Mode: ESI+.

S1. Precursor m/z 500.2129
#1 "83.0494","295" C5H7O+
#2 "95.0493","376" C6H7O+
#3 "107.0856","331" C8H11+
#4 "109.0649","441" C7H9O+
#5 "114.0915","1000"
#6 "119.0858","288" C9H11+
#7 "123.0804","306" C8H11O+
#8 "135.0804","324" C9H11O+
#9 "151.0754","301" C9H11O2+
#10 "159.0808","283" C11H11O+
#11 "161.0963","281" C11H13O+
#12 "163.0755","292" C10H11O2+
#13 "167.0708","287" C9H11O3+
#14 "173.0964","334" C12H13O+
#15 "177.0912","375" C11H13O2+
#16 "228.1598","596" C12H22NO3+
#17 "299.1282","283"
#18 "313.1443","292"
#19 "327.1231","295"
#20 "341.1382","392" C20H21O5+
#21 "341.2440","486"
#22 "355.1546","308" C21H23O5+
#23 "359.1494","367" C20H23O6+
#24 "369.1312","317"
#25 "373.1251","285"
#26 "387.1434","509" C21H23O7+
#27 "401.1567","523"
#28 "405.1551","448" C21H25O8+ (loss of C2H9NO3)
#29 "419.1715","628" C22H27O8+ (loss of CH7NO3)
#30 "429.1451","378"
#31 "433.1481","345"
#32 "437.1872","320"
#33 "447.1580","744"
#34 "447.2100","291" C20H33NO10+•
#35 "465.1736","830"
#36 "483.1892","323"
Interpretation: Composition C23H34NO11+; not identified further. Confidence 1.00. RT 5.6 min.

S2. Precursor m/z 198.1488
#1 "83.0857","13"
#2 "92.0576","16"
#3 "109.1012","40" C8H13+ (loss of C3H7NO2)
#4 "110.0965","51" C7H12N+ (loss of C4H8O2)
#5 "136.0217","46"
#6 "137.0961","23"
#7 "138.0911","34" C8H12NO+ (loss of C3H8O)
#8 "151.0088","18"
#9 "152.1435","212" C10H18N+ (loss of CH2O2)
#10 "170.1541","32" C10H20NO+ (loss of CO)
#11 "179.9938","45"
#12 "180.1384","636" C11H18NO+ (loss of H2O)
#13 "198.1489","1000" C11H20NO2+ (precursor)
Interpretation: Composition C11H20NO2+; not identified further. Confidence 1.00. RT 5.6 min.

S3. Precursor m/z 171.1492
#1 "83.0856","132" C6H11+ (loss of C3H8N2O)
#2 "89.0710","784" C3H9N2O+ (loss of C6H10)
#3 "171.1492","1000" C9H19N2O+ (precursor)
Interpretation: C9H19N2O+; most likely C9H18N2O as [M+H]+. No structure assigned. Confidence 0.94. RT 5.6 min.
Structure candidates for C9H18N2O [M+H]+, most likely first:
2-amino-N-cyclohexylpropanamide, CC(N)C(=O)NC1CCCCC1: 8%
2-(methylamino)-N-(1-methylcyclopentyl)acetamide, CNCC(=O)NC1(C)CCCC1: 4%
1-Cyclohexyl-3-ethylurea, CCNC(=O)NC1CCCCC1: 4%
other: 84%

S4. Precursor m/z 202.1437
#1 "79.0544","80" C6H7+
#2 "81.0700","32"
#3 "83.0856","112" C6H11+
#4 "93.0699","52" C7H9+
#5 "97.1012","376" C7H13+
#6 "107.0855","324" C8H11+ (loss of C2H9NO3)
#7 "109.1012","24"
#8 "111.0804","21"
#9 "124.1121","99" C8H14N+ (loss of C2H6O3)
#10 "125.0961","536" C8H13O+ (loss of C2H7NO2)
#11 "135.0804","248" C9H11O+ (loss of CH9NO2)
#12 "142.1227","158" C8H16NO+ (loss of C2H4O2)
#13 "152.1070","121" C9H14NO+ (loss of CH6O2)
#14 "153.0910","222" C9H13O2+ (loss of CH7NO)
#15 "157.1223","26"
#16 "170.1175","1000" C9H16NO2+ (loss of CH4O)
#17 "171.1016","42" C9H15O3+ (loss of CH5N)
#18 "185.1172","22"
Interpretation: Composition C10H20NO3+; not identified further. Class: Fatty Acyls. Confidence 1.00. RT 5.6 min.

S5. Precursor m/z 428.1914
#1 "215.1070","173" C14H15O2+
#2 "227.1072","178" C15H15O2+
#3 "229.1223","160" C15H17O2+
#4 "231.1018","173" C14H15O3+
#5 "241.1227","192"
#6 "245.1173","210" C15H17O3+
#7 "255.1382","168" C17H19O2+
#8 "259.1333","186" C16H19O3+
#9 "269.1176","220" C17H17O3+
#10 "273.1124","218"
#11 "283.1329","195" C18H19O3+
#12 "287.1279","301" C17H19O4+
#13 "297.1125","164" C18H17O4+
#14 "301.1437","330" C18H21O4+
#15 "305.1385","196" C17H21O5+
#16 "315.1227","344" C18H19O5+
#17 "315.1594","156" C19H23O4+
#18 "319.1544","212" C18H23O5+
#19 "329.1383","384" C19H21O5+ (loss of CH9NO4)
#20 "329.1753","255"
#21 "333.1334","385" C18H21O6+ (loss of C2H9NO3)
#22 "333.1706","157" C19H25O5+ (loss of CH5NO4)
#23 "343.1176","170" C19H19O6+ (loss of CH11NO3)
#24 "347.1491","593" C19H23O6+ (loss of CH7NO3)
#25 "347.1865","219"
#26 "351.1441","275" C18H23O7+ (loss of C2H7NO2)
#27 "357.1327","212" C20H21O6+ (loss of H9NO3)
#28 "357.1705","212"
#29 "361.1283","257" C19H21O7+ (loss of CH9NO2)
#30 "365.1598","451" C19H25O7+ (loss of CH5NO2)
#31 "375.1438","609" C20H23O7+ (loss of 2 H2O + NH3)
#32 "375.1817","378"
#33 "379.1392","266" C19H23O8+ (loss of CH7NO)
#34 "393.1546","1000" C20H25O8+ (loss of H2O + NH3)
#35 "393.1931","268"
#36 "411.1640","422" C20H27O9+ (loss of NH3)
Interpretation: C20H30NO9+; most likely C20H26O9 as [M+NH4]+. No structure assigned. Confidence 0.99. RT 5.7 min.

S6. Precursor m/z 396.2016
#1 "171.1169","132" C13H15+
#2 "199.1121","123" C14H15O+
#3 "215.1070","121" C14H15O2+
#4 "227.1071","162"
#5 "229.1227","125" C15H17O2+
#6 "241.1227","171"
#7 "243.1382","128" C16H19O2+
#8 "255.1020","133"
#9 "255.1383","212" C17H19O2+
#10 "259.1328","118" C16H19O3+
#11 "269.1179","177" C17H17O3+
#12 "269.1539","226" C18H21O2+
#13 "271.1696","130" C18H23O2+
#14 "273.1127","118"
#15 "273.1487","152" C17H21O3+
#16 "283.1331","176" C18H19O3+
#17 "287.1282","226" C17H19O4+
#18 "287.1644","189" C18H23O3+
#19 "297.1128","133" C18H17O4+ (loss of C2H13NO3)
#20 "297.1489","347" C19H21O3+ (loss of CH9NO4)
#21 "301.1076","139" C17H17O5+ (loss of C3H13NO2)
#22 "301.1440","234" C18H21O4+ (loss of C2H9NO3)
#23 "315.1228","319" C18H19O5+ (loss of C2H11NO2)
#24 "315.1595","586" C19H23O4+ (loss of CH7NO3)
#25 "319.1550","159" C18H23O5+ (loss of C2H7NO2)
#26 "325.1438","182" C20H21O4+ (loss of H9NO3)
#27 "333.1333","411" C18H21O6+ (loss of C2H9NO)
#28 "333.1703","343" C19H25O5+ (loss of CH5NO2)
#29 "343.1174","233"
#30 "343.1544","592" C20H23O5+ (loss of 2 H2O + NH3)
#31 "361.1275","604"
#32 "361.1654","1000" C20H25O6+ (loss of H2O + NH3)
#33 "378.1508","122"
#34 "379.1382","564"
#35 "379.1763","743" C20H27O7+ (loss of NH3)
#36 "396.2049","270" C20H30NO7+ (precursor)
Interpretation: C20H30NO7+; most likely C20H26O7 as [M+NH4]+. No structure assigned. Confidence 0.99. RT 5.7 min.

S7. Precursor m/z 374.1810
#1 "109.0649","157" C7H9O+
#2 "119.0856","163" C9H11+
#3 "173.0961","187" C12H13O+
#4 "177.0913","165" C11H13O2+
#5 "187.1119","157" C13H15O+
#6 "191.1066","195" C12H15O2+
#7 "201.0914","204" C13H13O2+
#8 "205.1226","181" C13H17O2+
#9 "215.1072","226" C14H15O2+
#10 "219.1020","291"
#11 "229.1223","184" C15H17O2+
#12 "233.1173","339" C14H17O3+
#13 "243.1018","188" C15H15O3+
#14 "247.0966","252" C14H15O4+
#15 "247.1331","262" C15H19O3+
#16 "251.1273","174" C14H19O4+
#17 "261.1124","395" C15H17O4+
#18 "265.1073","203" C14H17O5+
#19 "265.1435","187" C15H21O4+
#20 "275.1279","340" C16H19O4+ (loss of CH9NO4)
#21 "275.1638","158"
#22 "279.1229","475" C15H19O5+ (loss of C2H9NO3)
#23 "289.1071","244" C16H17O5+ (loss of CH11NO3)
#24 "293.1386","594" C16H21O5+ (loss of CH7NO3)
#25 "297.1332","213" C15H21O6+ (loss of C2H7NO2)
#26 "303.1231","182" C17H19O5+ (loss of H9NO3)
#27 "303.1593","183"
#28 "307.1178","464" C16H19O6+ (loss of CH9NO2)
#29 "311.1127","158" C15H19O7+ (loss of C2H9NO)
#30 "311.1490","393" C16H23O6+ (loss of CH5NO2)
#31 "321.1333","569" C17H21O6+ (loss of 2 H2O + NH3)
#32 "321.1700","320"
#33 "325.1280","448" C16H21O7+ (loss of CH7NO)
#34 "339.1440","1000" C17H23O7+ (loss of H2O + NH3)
#35 "339.1805","235"
#36 "357.1545","332" C17H25O8+ (loss of NH3)
Interpretation: C17H28NO8+; most likely C17H24O8 as [M+NH4]+. No structure assigned. Confidence 0.99. RT 5.8 min.

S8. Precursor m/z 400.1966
#1 "173.0963","175" C12H13O+
#2 "189.0910","154" C12H13O2+
#3 "191.1068","165" C12H15O2+
#4 "203.1068","160" C13H15O2+
#5 "217.1221","168" C14H17O2+
#6 "219.1017","164" C13H15O3+
#7 "231.1022","147"
#8 "231.1379","187" C15H19O2+
#9 "241.1228","183" C16H17O2+
#10 "245.1174","197"
#11 "255.1382","172" C17H19O2+
#12 "259.1332","253" C16H19O3+
#13 "273.1126","150" C16H17O4+
#14 "273.1488","293" C17H21O3+
#15 "277.1437","150" C16H21O4+
#16 "287.1280","299" C17H19O4+
#17 "291.1230","173" C16H19O5+
#18 "291.1592","174" C17H23O4+
#19 "301.1438","395" C18H21O4+ (loss of CH9NO4)
#20 "305.1388","332" C17H21O5+ (loss of C2H9NO3)
#21 "315.1229","155" C18H19O5+ (loss of CH11NO3)
#22 "319.1544","574" C18H23O5+ (loss of CH7NO3)
#23 "323.1493","164" C17H23O6+ (loss of C2H7NO2)
#24 "329.1385","236" C19H21O5+ (loss of H9NO3)
#25 "329.1754","174"
#26 "333.1336","224" C18H21O6+ (loss of CH9NO2)
#27 "337.1281","183" C17H21O7+ (loss of C2H9NO)
#28 "337.1650","382" C18H25O6+ (loss of CH5NO2)
#29 "347.1491","642" C19H23O6+ (loss of 2 H2O + NH3)
#30 "347.1864","329"
#31 "351.1445","227" C18H23O7+ (loss of CH7NO)
#32 "365.1220","235"
#33 "365.1599","1000" C19H25O7+ (loss of H2O + NH3)
#34 "365.1973","185"
#35 "383.1322","151"
#36 "383.1707","437" C19H27O8+ (loss of NH3)
Interpretation: C19H30NO8+; most likely C19H26O8 as [M+NH4]+. No structure assigned. Confidence 0.97. RT 5.8 min.

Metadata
Source given for the study: environmental samples
Instrument: Q Exactive
Study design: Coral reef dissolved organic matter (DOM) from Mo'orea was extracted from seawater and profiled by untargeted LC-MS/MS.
Method: Q Exactive LC-MS/MS, PPL extract
Material: seawater DOM (PPL extract)
Setting: coral reef, Mo'orea
Study: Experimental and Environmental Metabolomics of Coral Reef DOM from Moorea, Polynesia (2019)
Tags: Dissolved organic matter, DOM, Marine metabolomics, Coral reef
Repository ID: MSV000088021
